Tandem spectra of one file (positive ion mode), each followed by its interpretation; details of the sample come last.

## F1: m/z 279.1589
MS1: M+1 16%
tall, 50-100% at m/z 149.023 [C8H5O3+].
short, 0-15% at m/z 201.237	79.976	154.062.
Interpretation: Ion formula C16H23O4+; adduct and structure open. Likely class: Benzene and substituted derivatives. Confidence 1.00. Observed at 23.2 min. Energy setting: 30.
Chance of each structure for C16H22O4 [M+H]+: 26% Dibutyl phthalate, CCCCOC(=O)c1ccccc1C(=O)OCCCC; 5% Diisobutyl phthalate, CC(C)COC(=O)c1ccccc1C(=O)OCC(C)C; 4% Octyl hydrogen phthalate, CCCCCCCCOC(=O)c1ccccc1C(=O)O; 4% MEHP, CCCCC(CC)COC(=O)c1ccccc1C(=O)O; 61% something else

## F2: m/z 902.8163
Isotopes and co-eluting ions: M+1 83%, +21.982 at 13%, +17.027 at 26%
tall, 50-100% at m/z 617.551 [C40H73O4+]	603.534 [C39H71O4+]	589.517 [C38H69O4+]	647.776.
medium, 15-50% at m/z 254.896	470.575	806.210.
Interpretation: triacylglycerol; TG 54:3; C57H104O6; [M+NH4]+. Observed at 23.2 min. Energy setting: 30.

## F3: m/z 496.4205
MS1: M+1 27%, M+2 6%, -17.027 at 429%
tall, 50-100% at m/z 133.086	89.059	283.175 [C12H27O7+].
medium, 15-50% at m/z 177.112.
short, 0-15% at m/z 195.123 [C8H19O5+]	88.112	239.150	102.127	59.049	107.967	414.271	151.096	149.116	59.060.
Interpretation: Likely formula C26H54O7 ([M+NH4]+, ion C26H58NO7+). Confidence 0.91. Observed at 23.2 min. Energy setting: 30.
Chance of each structure for C26H54O7 [M+NH4]+: 30% 3,6,9,12,15,18-Hexaoxadotriacontan-1-ol, CCCCCCCCCCCCCCOCCOCCOCCOCCOCCOCCO; 7% CCCCCCCCCCCCC(C)OCCOCCOCCOCCOCCOCCO (in silico); 63% something else

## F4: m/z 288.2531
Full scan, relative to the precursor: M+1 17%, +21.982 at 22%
tall, 50-100% at m/z 106.086 [C4H12NO2+].
medium, 15-50% at m/z 88.076 [C4H10NO+]	227.200 [C14H27O2+ (C2H7NO lost)]	288.253 [C16H34NO3+ (precursor)].
short, 0-15% at m/z 270.243 [C16H32NO2+ (H2O lost)]	70.065 [C4H8N+].
Interpretation: Putatively Lauryl diethanolamide (C16H33NO3, [M+H]+): CCCCCCCCCCCC(=O)N(CCO)CCO The spectrum does not place double bonds or branches. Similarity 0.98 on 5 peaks. Observed at 23.2 min. Energy setting: 30.

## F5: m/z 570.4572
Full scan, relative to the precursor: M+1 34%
tall, 50-100% at m/z 89.060 [C4H9O2+]	133.086 [C6H13O3+].
medium, 15-50% at m/z 177.112 [C8H17O4+]	371.228.
short, 0-15% at m/z 377.701	298.341	383.303.
Interpretation: Likely formula C29H60O9 ([M+NH4]+, ion C29H64NO9+). Confidence 0.94. Observed at 23.2 min. Energy setting: 30.
Chance of each structure for C29H60O9 [M+NH4]+: 26% CCCCCCCCCCCC(C)OCCOCCOCCOCCOCCOCCOCCOCCO; 14% CCCCCCCCCCCCCOCCOCCOCCOCCOCCOCCOCCOCCO; 4% CCCCCCCCCCC(CC)OCCOCCOCCOCCOCCOCCOCCOCCO (in silico); 3% CCCCCCC(CCCCCC)OCCOCCOCCOCCOCCOCCOCCOCCO (in silico); 53% something else

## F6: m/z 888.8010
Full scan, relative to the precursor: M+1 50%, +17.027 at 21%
tall, 50-100% at m/z 603.534 [C39H71O4+]	575.505	589.522.
medium, 15-50% at m/z 489.501 [C34H65O+].
Interpretation: Ion formula probably C56H106NO6+. Observed at 23.3 min. Energy setting: 30.

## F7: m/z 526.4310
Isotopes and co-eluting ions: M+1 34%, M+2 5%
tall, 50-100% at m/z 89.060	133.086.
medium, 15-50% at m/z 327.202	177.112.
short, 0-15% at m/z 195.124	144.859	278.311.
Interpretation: Likely formula C27H56O8 ([M+NH4]+, ion C27H60NO8+). Likely class: Organooxygen compounds. Confidence 0.98. Observed at 23.3 min. Energy setting: 30.
Chance of each structure for C27H56O8 [M+NH4]+: 19% CCCCCCCCCCCCCOCCOCCOCCOCCOCCOCCOCCO; 10% CCCCCCCCCCCC(C)OCCOCCOCCOCCOCCOCCOCCO (in silico); 71% something else

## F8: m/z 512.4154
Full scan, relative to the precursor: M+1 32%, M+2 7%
tall, 50-100% at m/z 133.085 [C6H13O3+]	89.059 [C4H9O2+].
medium, 15-50% at m/z 177.112 [C8H17O4+].
short, 0-15% at m/z 327.201 [C14H31O8+]	450.256.
Interpretation: Likely formula C26H54O8 ([M+NH4]+, ion C26H58NO8+). Likely class: Organooxygen compounds. Confidence 0.96. Observed at 23.3 min. Energy setting: 30.
Chance of each structure for C26H54O8 [M+NH4]+: 30% Dodecylheptaglycol, CCCCCCCCCCCCOCCOCCOCCOCCOCCOCCOCCO; 5% CCCCCCCCCCC(C)OCCOCCOCCOCCOCCOCCOCCO (in silico); 65% something else

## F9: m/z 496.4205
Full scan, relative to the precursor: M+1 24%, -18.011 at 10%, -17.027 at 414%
tall, 50-100% at m/z 89.059	133.086	283.175 [C12H27O7+].
medium, 15-50% at m/z 177.112.
short, 0-15% at m/z 88.112	195.123 [C8H19O5+]	239.148 [C10H23O6+]	102.127	59.049	87.044	107.070	284.179	414.268	59.060	107.967	149.118	85.101	151.096.
Interpretation: Likely formula C26H54O7 ([M+NH4]+, ion C26H58NO7+). Likely class: Organooxygen compounds. Confidence 0.91. Observed at 23.3 min. Energy setting: 30.
Chance of each structure for C26H54O7 [M+NH4]+: 30% 3,6,9,12,15,18-Hexaoxadotriacontan-1-ol, CCCCCCCCCCCCCCOCCOCCOCCOCCOCCOCCO; 7% CCCCCCCCCCCCC(C)OCCOCCOCCOCCOCCOCCO (in silico); 63% something else

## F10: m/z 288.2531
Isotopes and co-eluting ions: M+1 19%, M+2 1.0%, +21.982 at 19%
tall, 50-100% at m/z 106.086 [C4H12NO2+].
medium, 15-50% at m/z 88.075 [C4H10NO+]	227.200 [C14H27O2+ (C2H7NO lost)]	288.253 [C16H34NO3+ (precursor)].
short, 0-15% at m/z 270.242 [C16H32NO2+ (H2O lost)]	70.065 [C4H8N+].
Interpretation: C16H33NO3, seen as [M+H]+. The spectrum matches Lauryl diethanolamide, CCCCCCCCCCCC(=O)N(CCO)CCO (MSI level 2). Branching and double-bond position are not determined by this spectrum. Belongs to Fatty Acyls. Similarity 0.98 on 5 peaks. Observed at 23.3 min. Energy setting: 30.

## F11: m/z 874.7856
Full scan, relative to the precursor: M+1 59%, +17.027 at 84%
tall, 50-100% at m/z 575.502 [C37H67O4+]	589.518 [C38H69O4+]	129.154	274.853	244.284	105.940	107.860.
Interpretation: Lipid: TG 52:3 (C55H100O6, [M+NH4]+). Sum composition; the individual chains are not resolved. Observed at 23.3 min. Energy setting: 30.

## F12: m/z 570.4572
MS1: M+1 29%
tall, 50-100% at m/z 133.086 [C6H13O3+]	89.059 [C4H9O2+].
medium, 15-50% at m/z 177.112 [C8H17O4+]	371.227 [C16H35O9+].
short, 0-15% at m/z 87.044 [C4H7O2+]	221.138	283.174	327.200	131.070	88.112.
Interpretation: Likely formula C29H60O9 ([M+NH4]+, ion C29H64NO9+). Likely class: Organooxygen compounds. Confidence 0.96. Observed at 23.3 min. Energy setting: 30.
Chance of each structure for C29H60O9 [M+NH4]+: 26% CCCCCCCCCCCC(C)OCCOCCOCCOCCOCCOCCOCCOCCO; 14% CCCCCCCCCCCCCOCCOCCOCCOCCOCCOCCOCCOCCO; 4% CCCCCCCCCCC(CC)OCCOCCOCCOCCOCCOCCOCCOCCO (in silico); 3% CCCCCCC(CCCCCC)OCCOCCOCCOCCOCCOCCOCCOCCO (in silico); 53% something else

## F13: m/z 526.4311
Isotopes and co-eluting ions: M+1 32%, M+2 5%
tall, 50-100% at m/z 133.086	89.059.
medium, 15-50% at m/z 327.201 [C14H31O8+]	177.112.
short, 0-15% at m/z 285.143	60.944.
Interpretation: Likely formula C27H56O8 ([M+NH4]+, ion C27H60NO8+). Likely class: Organooxygen compounds. Confidence 0.98. Observed at 23.4 min. Energy setting: 30.
Chance of each structure for C27H56O8 [M+NH4]+: 19% CCCCCCCCCCCCCOCCOCCOCCOCCOCCOCCOCCO; 10% CCCCCCCCCCCC(C)OCCOCCOCCOCCOCCOCCOCCO (in silico); 71% something else

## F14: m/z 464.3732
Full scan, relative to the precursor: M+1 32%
tall, 50-100% at m/z 74.096 [C4H12N+].
short, 0-15% at m/z 88.112 [C5H14N+]	292.364	65.022 [CH5O3+].
Interpretation: Ion formula C28H50NO4+; adduct and structure open. Confidence 0.92. Observed at 23.4 min. Energy setting: 30.

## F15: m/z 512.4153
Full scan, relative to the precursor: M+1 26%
tall, 50-100% at m/z 133.086 [C6H13O3+]	89.060 [C4H9O2+].
medium, 15-50% at m/z 177.112 [C8H17O4+]	327.200 [C14H31O8+].
short, 0-15% at m/z 471.095	230.215	97.881.
Interpretation: Likely formula C26H54O8 ([M+NH4]+, ion C26H58NO8+). Likely class: Organooxygen compounds. Confidence 0.95. Observed at 23.4 min. Energy setting: 30.
Chance of each structure for C26H54O8 [M+NH4]+: 30% Dodecylheptaglycol, CCCCCCCCCCCCOCCOCCOCCOCCOCCOCCOCCO; 5% CCCCCCCCCCC(C)OCCOCCOCCOCCOCCOCCOCCO (in silico); 65% something else

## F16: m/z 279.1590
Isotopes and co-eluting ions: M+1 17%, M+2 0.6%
tall, 50-100% at m/z 149.023 [C8H5O3+].
short, 0-15% at m/z 62.059	130.926.
Interpretation: Ion formula C16H23O4+; adduct and structure open. Likely class: Benzene and substituted derivatives. Confidence 0.93. Observed at 23.4 min. Energy setting: 30.
Chance of each structure for C16H22O4 [M+H]+: 26% Dibutyl phthalate, CCCCOC(=O)c1ccccc1C(=O)OCCCC; 5% Diisobutyl phthalate, CC(C)COC(=O)c1ccccc1C(=O)OCC(C)C; 5% Octyl hydrogen phthalate, CCCCCCCCOC(=O)c1ccccc1C(=O)O; 64% something else

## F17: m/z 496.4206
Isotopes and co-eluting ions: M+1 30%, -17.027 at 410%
tall, 50-100% at m/z 133.086	89.059	283.175 [C12H27O7+].
medium, 15-50% at m/z 177.112.
short, 0-15% at m/z 88.112	239.148 [C10H23O6+]	195.122 [C8H19O5+]	102.127	87.044	414.270	149.117	107.070	59.049	107.967	104.992	197.190	284.179.
Interpretation: Likely formula C26H54O7 ([M+NH4]+, ion C26H58NO7+). Likely class: Organooxygen compounds. Confidence 0.91. Observed at 23.4 min. Energy setting: 30.
Chance of each structure for C26H54O7 [M+NH4]+: 30% 3,6,9,12,15,18-Hexaoxadotriacontan-1-ol, CCCCCCCCCCCCCCOCCOCCOCCOCCOCCOCCO; 7% CCCCCCCCCCCCC(C)OCCOCCOCCOCCOCCOCCO (in silico); 63% something else

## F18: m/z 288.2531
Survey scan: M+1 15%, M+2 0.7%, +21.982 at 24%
tall, 50-100% at m/z 106.086 [C4H12NO2+].
medium, 15-50% at m/z 88.075 [C4H10NO+]	227.200 [C14H27O2+ (C2H7NO lost)]	288.253 [C16H34NO3+ (precursor)].
short, 0-15% at m/z 270.243 [C16H32NO2+ (H2O lost)]	70.065 [C4H8N+].
Interpretation: Neutral formula C16H33NO3 ([M+H]+); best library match Lauryl diethanolamide, SMILES CCCCCCCCCCCC(=O)N(CCO)CCO. Chain, branch and double-bond positions are not determined. Belongs to Lipids and lipid-like molecules > Fatty Acyls. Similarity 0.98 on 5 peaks. Observed at 23.4 min. Energy setting: 30.

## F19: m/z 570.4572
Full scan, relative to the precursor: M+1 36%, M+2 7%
tall, 50-100% at m/z 133.086 [C6H13O3+]	89.060 [C4H9O2+].
medium, 15-50% at m/z 177.112 [C8H17O4+]	371.227 [C16H35O9+].
short, 0-15% at m/z 221.138	327.202	87.044	283.175	88.112	149.117.
Interpretation: Likely formula C29H60O9 ([M+NH4]+, ion C29H64NO9+). Confidence 0.96. Observed at 23.4 min. Energy setting: 30.
Chance of each structure for C29H60O9 [M+NH4]+: 26% CCCCCCCCCCCC(C)OCCOCCOCCOCCOCCOCCOCCOCCO; 14% CCCCCCCCCCCCCOCCOCCOCCOCCOCCOCCOCCOCCO; 4% CCCCCCCCCCC(CC)OCCOCCOCCOCCOCCOCCOCCOCCO (in silico); 3% CCCCCCC(CCCCCC)OCCOCCOCCOCCOCCOCCOCCOCCO (in silico); 53% something else

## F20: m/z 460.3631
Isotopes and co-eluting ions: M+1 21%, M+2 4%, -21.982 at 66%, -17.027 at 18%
tall, 50-100% at m/z 159.065 [C7H11O4+]	383.316	119.085 [C9H11+].
medium, 15-50% at m/z 88.111	302.033.
Interpretation: Ion formula C25H50NO6+; adduct and structure open. Confidence 0.98. Observed at 23.4 min. Energy setting: 30.

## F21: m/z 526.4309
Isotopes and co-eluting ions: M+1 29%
tall, 50-100% at m/z 89.059	133.086.
medium, 15-50% at m/z 327.201 [C14H31O8+].
short, 0-15% at m/z 177.112	221.136	88.047.
Interpretation: Likely formula C27H56O8 ([M+NH4]+, ion C27H60NO8+). Likely class: Organooxygen compounds. Confidence 0.98. Observed at 23.5 min. Energy setting: 30.
Chance of each structure for C27H56O8 [M+NH4]+: 19% CCCCCCCCCCCCCOCCOCCOCCOCCOCCOCCOCCO; 10% CCCCCCCCCCCC(C)OCCOCCOCCOCCOCCOCCOCCO (in silico); 71% something else

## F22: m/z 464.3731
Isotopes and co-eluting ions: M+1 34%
tall, 50-100% at m/z 74.096 [C4H12N+].
short, 0-15% at m/z 88.112 [C5H14N+]	52.030	198.795	68.886.
Interpretation: Ion formula C28H50NO4+; adduct and structure open. Confidence 0.91. Observed at 23.5 min. Energy setting: 30.

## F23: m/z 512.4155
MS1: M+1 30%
tall, 50-100% at m/z 133.086 [C6H13O3+]	89.059 [C4H9O2+].
medium, 15-50% at m/z 327.203	177.112 [C8H17O4+].
short, 0-15% at m/z 497.010.
Interpretation: Likely formula C26H54O8 ([M+NH4]+, ion C26H58NO8+). Likely class: Organooxygen compounds. Confidence 0.96. Observed at 23.5 min. Energy setting: 30.
Chance of each structure for C26H54O8 [M+NH4]+: 30% Dodecylheptaglycol, CCCCCCCCCCCCOCCOCCOCCOCCOCCOCCOCCO; 5% CCCCCCCCCCC(C)OCCOCCOCCOCCOCCOCCOCCO (in silico); 65% something else

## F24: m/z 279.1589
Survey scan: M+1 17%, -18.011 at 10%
tall, 50-100% at m/z 149.023 [C8H5O3+].
short, 0-15% at m/z 136.831	104.100.
Interpretation: Ion formula C16H23O4+; adduct and structure open. Likely class: Benzene and substituted derivatives. Confidence 0.97. Observed at 23.5 min. Energy setting: 30.
Chance of each structure for C16H22O4 [M+H]+: 26% Dibutyl phthalate, CCCCOC(=O)c1ccccc1C(=O)OCCCC; 6% Diisobutyl phthalate, CC(C)COC(=O)c1ccccc1C(=O)OCC(C)C; 5% Octyl hydrogen phthalate, CCCCCCCCOC(=O)c1ccccc1C(=O)O; 63% something else

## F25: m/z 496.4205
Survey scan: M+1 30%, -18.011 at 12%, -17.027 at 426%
tall, 50-100% at m/z 89.060	133.086	283.175 [C12H27O7+].
medium, 15-50% at m/z 177.112.
short, 0-15% at m/z 88.112	239.148 [C10H23O6+]	195.122 [C8H19O5+]	102.128	414.269	87.044 [C4H7O2+]	107.967	107.070	59.049	284.179	59.060	151.097	104.992.
Interpretation: Likely formula C26H54O7 ([M+NH4]+, ion C26H58NO7+). Confidence 0.91. Observed at 23.5 min. Energy setting: 30.
Chance of each structure for C26H54O7 [M+NH4]+: 30% 3,6,9,12,15,18-Hexaoxadotriacontan-1-ol, CCCCCCCCCCCCCCOCCOCCOCCOCCOCCOCCO; 7% CCCCCCCCCCCCC(C)OCCOCCOCCOCCOCCOCCO (in silico); 63% something else

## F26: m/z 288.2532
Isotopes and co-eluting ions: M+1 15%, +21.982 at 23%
tall, 50-100% at m/z 106.086 [C4H12NO2+].
medium, 15-50% at m/z 88.075 [C4H10NO+]	227.200 [C14H27O2+ (C2H7NO lost)]	288.253 [C16H34NO3+ (precursor)].
short, 0-15% at m/z 270.242 [C16H32NO2+ (H2O lost)]	70.065 [C4H8N+].
Interpretation: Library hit: Lauryl diethanolamide; C16H33NO3; [M+H]+; CCCCCCCCCCCC(=O)N(CCO)CCO. Branching and double-bond position are not determined by this spectrum. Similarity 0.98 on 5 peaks. Observed at 23.5 min. Energy setting: 30.

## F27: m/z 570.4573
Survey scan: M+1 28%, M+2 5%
tall, 50-100% at m/z 133.086 [C6H13O3+]	89.060 [C4H9O2+].
medium, 15-50% at m/z 177.112 [C8H17O4+]	371.227 [C16H35O9+].
short, 0-15% at m/z 327.200 [C14H31O8+]	221.138 [C10H21O5+]	87.044	283.175	88.112	131.070	107.070.
Interpretation: Likely formula C29H60O9 ([M+NH4]+, ion C29H64NO9+). Likely class: Organooxygen compounds. Confidence 0.96. Observed at 23.5 min. Energy setting: 30.
Chance of each structure for C29H60O9 [M+NH4]+: 26% CCCCCCCCCCCC(C)OCCOCCOCCOCCOCCOCCOCCOCCO; 14% CCCCCCCCCCCCCOCCOCCOCCOCCOCCOCCOCCOCCO; 4% CCCCCCCCCCC(CC)OCCOCCOCCOCCOCCOCCOCCOCCO (in silico); 3% CCCCCCC(CCCCCC)OCCOCCOCCOCCOCCOCCOCCOCCO (in silico); 53% something else

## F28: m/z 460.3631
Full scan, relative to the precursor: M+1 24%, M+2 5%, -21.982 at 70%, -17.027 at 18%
tall, 50-100% at m/z 159.065 [C7H11O4+]	119.085 [C9H11+]	383.315 [C23H43O4+ (C2H7NO2 lost)].
medium, 15-50% at m/z 135.081 [C9H11O+]	102.128.
Interpretation: Ion formula C25H50NO6+; adduct and structure open. Likely class: Glycerolipids. Confidence 0.99. Observed at 23.5 min. Energy setting: 30.

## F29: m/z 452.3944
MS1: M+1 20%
tall, 50-100% at m/z 133.086	239.149 [C10H23O6+]	89.060.
medium, 15-50% at m/z 61.972	101.859	81.957.
Interpretation: Likely formula C24H50O6 ([M+NH4]+, ion C24H54NO6+). Likely class: Organooxygen compounds. Confidence 0.94. Observed at 23.5 min. Energy setting: 30.
Chance of each structure for C24H50O6 [M+NH4]+: 30% CCCCCCCCCCCCCCOCCOCCOCCOCCOCCO; 6% CCCCCCCCCCCCC(C)OCCOCCOCCOCCOCCO (in silico); 3% CCCCCCCCCCCC(CC)OCCOCCOCCOCCOCCO (in silico); 61% something else

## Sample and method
Organism or sample type: Caenorhabditis elegans
Instrument: Thermo Orbitrap ID-X Tribrid
Time: day 1 adult
Medium: NGM plates with OP50, 51 mM NaCl
Genotype: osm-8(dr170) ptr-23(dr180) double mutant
Material: whole worms (day 1 adults)
Method: positive mode lipidomics, C18
Sample: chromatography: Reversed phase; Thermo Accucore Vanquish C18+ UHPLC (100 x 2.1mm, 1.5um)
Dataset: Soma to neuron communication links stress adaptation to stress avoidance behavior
